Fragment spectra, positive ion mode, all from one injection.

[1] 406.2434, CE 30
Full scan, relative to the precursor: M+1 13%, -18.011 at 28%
strong (>30%): 88.1119 97.0645 [C6H9O+] 99.0438 [C5H7O2+] 101.0596 [C5H9O2+] 113.0596 [C6H9O2+] 115.0750 [C6H11O2+] 123.0801 [C8H11O+] 169.0856 [C9H13O3+]
medium (5-30%): 102.1272 123.1167 [C9H15+]
Call: Best ion formula, uncertain: C19H36NO8+. Elutes at 2.3 min.

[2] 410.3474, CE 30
strong (>30%): 57.0698 [C4H9+] 64.9890 71.0857 [C5H11+] 82.8848 83.0852 [C6H11+] 85.1013 [C6H13+] 89.0596 177.1124 393.3235
Call: Likely formula C21H44O6 ([M+NH4]+, ion C21H48NO6+). Class: Organooxygen compounds. Elutes at 2.3 min.
Ranked candidates for C21H44O6 [M+NH4]+: CCCCCCCCCCOCC(C)OCCOCCOCCOCCO (in silico) (9%); CCCCCCCCCCOCCCOCCOCCOCCOCCO (in silico) (5%); something else (86%)

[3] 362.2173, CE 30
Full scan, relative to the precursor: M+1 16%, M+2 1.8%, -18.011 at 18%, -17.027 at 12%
strong (>30%): 97.0646 [C6H9O+] 99.0438 [C5H7O2+] 101.0596 [C5H9O2+] 111.0803 [C7H11O+] 113.0595 [C6H9O2+] 115.0751 [C6H11O2+] 123.0803 [C8H11O+]
medium (5-30%): 74.0963 88.1120 104.9920
Call: Composition C17H32NO7+; not identified further. Elutes at 2.3 min.

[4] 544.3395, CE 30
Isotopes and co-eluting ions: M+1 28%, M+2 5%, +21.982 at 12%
strong (>30%): 104.1067 [C5H14NO+] 184.0732 [C5H15NO4P+]
medium (5-30%): 86.0962 [C5H12N+] 102.1276 [C6H16N+] 526.3311 544.3410 [precursor]
weak (<5%): 258.1093 287.7317
Call: Lipid: LPC 20:4 (C28H50NO7P, [M+H]+). Elutes at 2.3 min.

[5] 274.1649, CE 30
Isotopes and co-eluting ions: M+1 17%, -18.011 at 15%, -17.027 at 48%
strong (>30%): 66.9805 113.0597 [C6H9O2+] 193.1236 221.1162 [C13H17O3+] 239.1284 [C13H19O4+] 257.1378 [C13H21O5+]
medium (5-30%): 63.0469 211.1320 [C12H19O3+] 233.0365
Call: Likely formula C13H20O5 ([M+NH4]+, ion C13H24NO5+). Elutes at 2.3 min.

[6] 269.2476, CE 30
strong (>30%): 109.1010 [C8H13+] 123.1165 [C9H15+] 137.1325 [C10H17+] 163.1475
Call: Composition C17H33O2+; not identified further. Elutes at 2.3 min.
Ranked candidates for C17H32O2 [M+H]+: CCC1(O)CCC2C(C)(C)CCCC2(C)C1CCO (18%); something else (82%)

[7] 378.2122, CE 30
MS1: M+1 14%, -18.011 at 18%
strong (>30%): 57.0334 [C3H5O+] 71.0491 [C4H7O+] 97.0646 [C6H9O+] 99.0439 [C5H7O2+] 101.0596 [C5H9O2+] 111.0801 [C7H11O+] 113.0595 [C6H9O2+] 115.0752 [C6H11O2+] 123.0803 [C8H11O+] 131.0700 [C6H11O3+]
Call: Best ion formula, uncertain: C17H32NO8+. Elutes at 2.4 min.

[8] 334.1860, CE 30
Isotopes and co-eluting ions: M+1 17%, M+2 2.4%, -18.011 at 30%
strong (>30%): 97.0642 [C6H9O+] 99.0439 [C5H7O2+] 101.0600 [C5H9O2+] 113.0596 [C6H9O2+] 123.0807 [C8H11O+]
medium (5-30%): 69.0701 [C5H9+] 95.0859 [C7H11+] 95.9519 111.0805 [C7H11O+] 131.0695 [C6H11O3+]
Call: Composition C15H28NO7+; not identified further. Elutes at 2.4 min.

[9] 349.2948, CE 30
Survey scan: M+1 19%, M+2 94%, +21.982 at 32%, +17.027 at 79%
strong (>30%): 57.0698 [C4H9+] 69.9801 71.0854 [C5H11+] 82.9468 83.0855 [C6H11+] 85.1013 [C6H13+] 162.1456
Call: Likely formula C19H40O5 ([M+H]+, ion C19H41O5+). Elutes at 2.4 min.

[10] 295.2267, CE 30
strong (>30%): 106.9942 109.1010 [C8H13+] 123.0805 [C8H11O+] 123.1170 [C9H15+] 127.1117 [C8H15O+]
Call: Composition C18H31O3+; not identified further. Elutes at 2.4 min.

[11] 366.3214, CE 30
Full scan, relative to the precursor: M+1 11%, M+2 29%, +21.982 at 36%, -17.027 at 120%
strong (>30%): 57.0698 [C4H9+] 71.0855 [C5H11+] 83.0854 [C6H11+] 84.9403 85.1011 [C6H13+] 151.0966 [C6H15O4+] 167.0473 196.1407
Call: Composition C19H44NO5+; not identified further. This ion alone may not settle the call. Elutes at 2.4 min.

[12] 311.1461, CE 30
strong (>30%): 81.0698 [C6H9+] 83.0856 [C6H11+] 97.0647 [C6H9O+] 97.1012 [C7H13+] 111.1175 [C8H15+] 121.1007 [C9H13+] 123.0801 [C8H11O+] 123.1169 [C9H15+] 129.9939 147.1867
Call: Composition C14H24NaO6+; not identified further. This ion alone may not settle the call. Elutes at 2.4 min.

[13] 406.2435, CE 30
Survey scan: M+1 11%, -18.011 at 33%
strong (>30%): 88.1120 97.0647 [C6H9O+] 99.0439 [C5H7O2+] 101.0594 [C5H9O2+] 113.0594 [C6H9O2+] 123.0803 [C8H11O+] 169.0858 [C9H13O3+]
medium (5-30%): 102.1276 109.0646 [C7H9O+] 115.0751 [C6H11O2+]
Call: Best ion formula, uncertain: C19H36NO8+. Elutes at 2.4 min.

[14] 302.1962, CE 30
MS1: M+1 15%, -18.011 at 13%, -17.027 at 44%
strong (>30%): 97.0643 [C6H9O+] 99.0437 [C5H7O2+] 178.2113
Call: Composition C15H28NO5+; not identified further. Elutes at 2.4 min.

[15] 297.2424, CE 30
strong (>30%): 50.9401 95.9157 109.1007 [C8H13+] 123.1166 [C9H15+] 151.1478 [C11H19+] 241.2846 243.2102 [C18H27+] 279.2319 [C18H31O2+]
Call: Composition C18H33O3+; not identified further. Elutes at 2.4 min.

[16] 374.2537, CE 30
strong (>30%): 74.0964 [C4H12N+] 88.1122 [C5H14N+] 97.0648 [C6H9O+] 109.0639 [C7H9O+] 293.3383
Call: Composition C19H36NO6+; not identified further. Elutes at 2.4 min.

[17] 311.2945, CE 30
strong (>30%): 60.9282 109.1008 [C8H13+] 123.0807 [C8H11O+]
Call: Composition C20H39O2+; not identified further. Elutes at 2.4 min.

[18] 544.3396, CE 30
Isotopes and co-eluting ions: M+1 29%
strong (>30%): 104.1068 [C5H14NO+] 184.0732 [C5H15NO4P+]
medium (5-30%): 86.0964 [C5H12N+] 526.3287 [C28H49NO6P+] 544.3388 [precursor]
weak (<5%): 181.0272 258.1097
Call: LPC 20:4, C28H50NO7P, [M+H]+; lysophosphatidylcholine by its class-specific fragments. Elutes at 2.4 min.

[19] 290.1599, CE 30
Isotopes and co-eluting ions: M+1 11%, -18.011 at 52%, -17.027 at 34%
strong (>30%): 169.0861 [C9H13O3+]
medium (5-30%): 78.9487 127.0749 [C7H11O2+] 128.0912 128.1055 175.8839 227.1279 [C12H19O4+]
Call: Likely formula C13H20O6 ([M+NH4]+, ion C13H24NO6+). Elutes at 2.4 min.

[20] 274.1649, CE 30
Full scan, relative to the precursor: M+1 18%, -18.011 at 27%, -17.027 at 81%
strong (>30%): 101.0598 [C5H9O2+] 111.0810 [C7H11O+] 113.0595 [C6H9O2+] 115.9927 123.8570 193.1215 [C12H17O2+] 211.1330 [C12H19O3+] 239.1280 [C13H19O4+] 257.1389 [C13H21O5+]
Call: Likely formula C13H20O5 ([M+NH4]+, ion C13H24NO5+). Elutes at 2.4 min.

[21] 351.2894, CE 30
strong (>30%): 83.0857 [C6H11+] 97.0647 [C6H9O+] 109.1008 [C8H13+] 123.0807 [C8H11O+] 123.1178 137.0961 [C9H13O+] 137.1329 [C10H17+] 220.2579
Call: Composition C22H39O3+; not identified further. Elutes at 2.4 min.
Ranked candidates for C22H38O3 [M+H]+: 13-(3,4-dimethyl-5-propylfuran-2-yl)-tridecanoic acid, CCCc1oc(CCCCCCCCCCCCC(=O)O)c(C)c1C (29%); 3,4-Dimethyl-5-pentyl-2-furanundecanoic acid, CCCCCc1oc(CCCCCCCCCCC(=O)O)c(C)c1C (5%); ethyl 9-(3,4-dimethyl-5-pentylfuran-2-yl)nonanoate, CCCCCc1oc(CCCCCCCCC(=O)OCC)c(C)c1C (4%); ethyl 11-(3,4-dimethyl-5-propylfuran-2-yl)undecanoate, CCCc1oc(CCCCCCCCCCC(=O)OCC)c(C)c1C (4%); something else (58%)

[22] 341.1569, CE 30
strong (>30%): 121.1008 [C9H13+] 169.1194 [C8H18NaO2+] 209.0779 [C9H14NaO4+] 341.1582 [precursor]
Call: Composition C15H26NaO7+; not identified further. This ion alone may not settle the call. Elutes at 2.4 min.

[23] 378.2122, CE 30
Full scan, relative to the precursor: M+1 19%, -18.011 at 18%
strong (>30%): 57.0335 [C3H5O+] 71.0492 [C4H7O+] 74.0965 97.0644 [C6H9O+] 99.0440 [C5H7O2+] 111.0797 [C7H11O+] 113.0597 [C6H9O2+] 115.0752 [C6H11O2+] 123.0804 [C8H11O+] 227.2779
Call: Composition C17H32NO8+; not identified further. Elutes at 2.5 min.

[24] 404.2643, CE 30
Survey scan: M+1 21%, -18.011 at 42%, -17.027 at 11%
strong (>30%): 88.1119 [C5H14N+] 97.0649 [C6H9O+] 123.0810 [C8H11O+] 320.0973
Call: Composition C20H38NO7+; not identified further. Elutes at 2.5 min.

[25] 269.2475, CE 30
strong (>30%): 123.1168 [C9H15+] 137.1326 [C10H17+] 165.0917
Call: Composition C17H33O2+; not identified further. Elutes at 2.5 min.

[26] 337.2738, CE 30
strong (>30%): 67.0543 [C5H7+] 81.0693 [C6H9+] 95.0853 [C7H11+] 337.2737 [precursor]
medium (5-30%): 69.0699 [C5H9+] 83.0858 [C6H11+] 109.1011 [C8H13+] 123.1172 [C9H15+] 320.9906 326.7765
Call: Composition C21H37O3+; not identified further. Possibly formed in the source. Elutes at 2.5 min.

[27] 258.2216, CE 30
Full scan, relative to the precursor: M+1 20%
strong (>30%): 150.1275 [C10H16N+] 258.2222 [precursor]
medium (5-30%): 83.0294 98.0965 [C6H12N+] 113.0595 197.0573
Call: Composition C18H28N+; not identified further. Elutes at 2.5 min.

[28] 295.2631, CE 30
strong (>30%): 85.9028 109.1011 [C8H13+] 123.1172 [C9H15+] 135.1168 [C10H15+] 149.1328 [C11H17+] 278.0149
Call: Composition C19H35O2+; not identified further. Elutes at 2.5 min.

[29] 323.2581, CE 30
strong (>30%): 71.0857 [C5H11+] 85.1010 [C6H13+] 123.1164 [C9H15+] 253.7386
Call: Composition C20H35O3+; not identified further. Elutes at 2.5 min.
Ranked candidates for C20H34O3 [M+H]+: 4-hydroxy-6-pentadecylpyran-2-one, CCCCCCCCCCCCCCCc1cc(O)cc(=O)o1 (9%); 8-(4,8-dimethylnonyl)-2-oxaspiro[4.5]decane-1,3-dione, CC(C)CCCC(C)CCCC1CCC2(CC1)CC(=O)OC2=O (5%); something else (86%)

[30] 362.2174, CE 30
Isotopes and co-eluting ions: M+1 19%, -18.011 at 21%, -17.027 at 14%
strong (>30%): 97.0646 [C6H9O+] 99.0439 [C5H7O2+] 101.0595 [C5H9O2+] 111.0802 [C7H11O+] 113.0594 [C6H9O2+] 115.0751 [C6H11O2+]
medium (5-30%): 88.1119 [C5H14N+] 104.9921 123.0805 [C8H11O+] 131.0703 [C6H11O3+]
Call: Best ion formula, uncertain: C17H32NO7+. Elutes at 2.5 min.

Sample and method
Organism: Caenorhabditis elegans
Acquired on: Thermo Orbitrap ID-X Tribrid
Medium: NGM plates with OP50, 51 mM NaCl
Method: positive mode lipidomics, C18
Genotype: osm-8(dr170) mutant
Time: day 1 adult
Material: whole worms (day 1 adults)
This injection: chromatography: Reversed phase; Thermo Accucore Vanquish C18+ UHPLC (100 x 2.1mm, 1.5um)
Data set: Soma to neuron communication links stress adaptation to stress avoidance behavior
